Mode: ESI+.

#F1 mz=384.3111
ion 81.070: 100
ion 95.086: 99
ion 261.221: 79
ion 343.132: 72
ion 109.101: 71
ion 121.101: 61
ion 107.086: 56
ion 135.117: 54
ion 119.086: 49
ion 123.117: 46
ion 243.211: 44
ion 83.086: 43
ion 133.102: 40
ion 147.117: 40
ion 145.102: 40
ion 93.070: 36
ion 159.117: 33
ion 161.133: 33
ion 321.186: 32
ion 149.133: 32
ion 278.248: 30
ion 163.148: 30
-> Ion formula C22H42NO4+; adduct and structure open. Retention 10.5 min.
Assigned peaks: 278.248 C18H32NO+ | 163.148 C12H19+ | 161.133 C12H17+ | 159.117 C12H15+ | 149.133 C11H17+ | 147.117 C11H15+ | 145.102 C11H13+ | 135.117 C10H15+ | 133.102 C10H13+ | 123.117 C9H15+ | 121.101 C9H13+ | 119.086 C9H11+ | 109.101 C8H13+ | 107.086 C8H11+ | 95.086 C7H11+ | 93.070 C7H9+ | 83.086 C6H11+ | 81.070 C6H9+

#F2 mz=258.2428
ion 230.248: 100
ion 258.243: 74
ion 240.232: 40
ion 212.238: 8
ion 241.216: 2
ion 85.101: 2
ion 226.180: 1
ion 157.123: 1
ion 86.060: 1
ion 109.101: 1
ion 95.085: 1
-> Ion C15H32NO2+, likely [M+H]+ of C15H31NO2; structure open. Retention 10.5 min.
Assigned peaks: 258.243 C15H32NO2+ (precursor) | 240.232 C15H30NO+ loss of H2O | 230.248 C14H32NO+ loss of CO | 212.238 C14H30N+ loss of CH2O2

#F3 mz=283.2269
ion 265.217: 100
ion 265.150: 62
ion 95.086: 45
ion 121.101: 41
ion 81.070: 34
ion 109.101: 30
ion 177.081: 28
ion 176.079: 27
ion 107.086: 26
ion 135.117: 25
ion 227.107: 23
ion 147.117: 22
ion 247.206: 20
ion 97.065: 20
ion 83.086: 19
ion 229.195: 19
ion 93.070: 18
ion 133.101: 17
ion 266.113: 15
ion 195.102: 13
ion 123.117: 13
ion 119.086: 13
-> Ion formula C17H31O3+; adduct and structure open. Retention 10.4 min.
Assigned peaks: 265.217 C17H29O2+ loss of H2O | 247.206 C17H27O+ loss of 2 H2O | 229.195 C17H25+ loss of 3 H2O | 147.117 C11H15+ | 135.117 C10H15+ | 133.101 C10H13+ | 123.117 C9H15+ | 121.101 C9H13+ | 119.086 C9H11+ | 109.101 C8H13+ | 107.086 C8H11+ | 97.065 C6H9O+ | 95.086 C7H11+ | 93.070 C7H9+ | 83.086 C6H11+ | 81.070 C6H9+

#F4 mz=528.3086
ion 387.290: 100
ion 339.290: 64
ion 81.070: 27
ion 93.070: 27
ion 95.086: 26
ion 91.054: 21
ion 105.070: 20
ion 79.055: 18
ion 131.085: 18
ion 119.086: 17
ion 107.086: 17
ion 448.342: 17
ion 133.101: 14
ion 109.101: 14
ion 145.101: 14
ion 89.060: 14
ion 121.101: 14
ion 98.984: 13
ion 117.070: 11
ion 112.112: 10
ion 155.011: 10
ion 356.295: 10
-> [M+H]+ of LPE 22:5, C27H46NO7P (rule-based lipid annotation). Retention 10.3 min.
Assigned peaks: 448.342 C27H46NO4+ loss of HPO3 | 387.290 C25H39O3+ | 356.295 C24H38NO+ | 339.290 C21H39O3+ | 155.011 C3H8O5P+ | 145.101 C11H13+ | 133.101 C10H13+ | 131.085 C10H11+ | 121.101 C9H13+ | 119.086 C9H11+ | 117.070 C9H9+ | 112.112 C7H14N+ | 109.101 C8H13+ | 107.086 C8H11+ | 105.070 C8H9+ | 98.984 H4O4P+ | 95.086 C7H11+ | 93.070 C7H9+ | 91.054 C7H7+ | 81.070 C6H9+ | 79.055 C6H7+

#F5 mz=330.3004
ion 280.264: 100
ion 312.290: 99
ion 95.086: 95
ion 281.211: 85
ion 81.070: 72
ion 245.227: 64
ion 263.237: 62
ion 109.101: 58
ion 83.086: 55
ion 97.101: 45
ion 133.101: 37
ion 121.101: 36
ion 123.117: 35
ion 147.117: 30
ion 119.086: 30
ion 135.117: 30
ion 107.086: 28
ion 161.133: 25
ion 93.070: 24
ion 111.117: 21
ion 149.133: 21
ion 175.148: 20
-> Ion formula C19H40NO3+; adduct and structure open. Class: Fatty Acyls. Retention 10.3 min.
Assigned peaks: 312.290 C19H38NO2+ loss of H2O | 280.264 C18H34NO+ loss of CH6O2 | 263.237 C18H31O+ loss of CH9NO2 | 245.227 C18H29+ loss of CH11NO3 | 175.148 C13H19+ | 161.133 C12H17+ | 149.133 C11H17+ | 147.117 C11H15+ | 135.117 C10H15+ | 133.101 C10H13+ | 123.117 C9H15+ | 121.101 C9H13+ | 119.086 C9H11+ | 111.117 C8H15+ | 109.101 C8H13+ | 107.086 C8H11+ | 97.101 C7H13+ | 95.086 C7H11+ | 93.070 C7H9+ | 83.086 C6H11+ | 81.070 C6H9+

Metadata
Source given for the study: environmental samples
Mass spectrometer: Q Exactive
Study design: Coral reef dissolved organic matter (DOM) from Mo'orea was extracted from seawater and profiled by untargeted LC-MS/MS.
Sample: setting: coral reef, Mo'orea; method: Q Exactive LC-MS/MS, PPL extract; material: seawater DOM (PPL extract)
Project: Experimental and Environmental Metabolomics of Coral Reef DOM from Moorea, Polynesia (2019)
